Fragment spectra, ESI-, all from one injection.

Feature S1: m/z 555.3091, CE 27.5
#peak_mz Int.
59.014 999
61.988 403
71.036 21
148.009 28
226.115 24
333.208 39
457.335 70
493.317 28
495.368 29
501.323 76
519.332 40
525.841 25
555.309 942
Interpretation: Unassigned.

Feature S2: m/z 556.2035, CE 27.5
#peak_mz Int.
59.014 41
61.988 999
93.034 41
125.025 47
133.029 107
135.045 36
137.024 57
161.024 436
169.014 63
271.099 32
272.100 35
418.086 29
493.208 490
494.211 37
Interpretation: Unassigned.

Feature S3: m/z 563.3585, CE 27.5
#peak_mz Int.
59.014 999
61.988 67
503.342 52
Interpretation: Ion formula C32H51O8-; adduct and structure open.
Fragment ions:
- 59.014 C2H3O2-

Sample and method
Study organism: Rosa multiflora
Acquired on: Q Exactive
Data set: Reference metabolome of Rosa multiflora, several tissues, redundant spectra removed
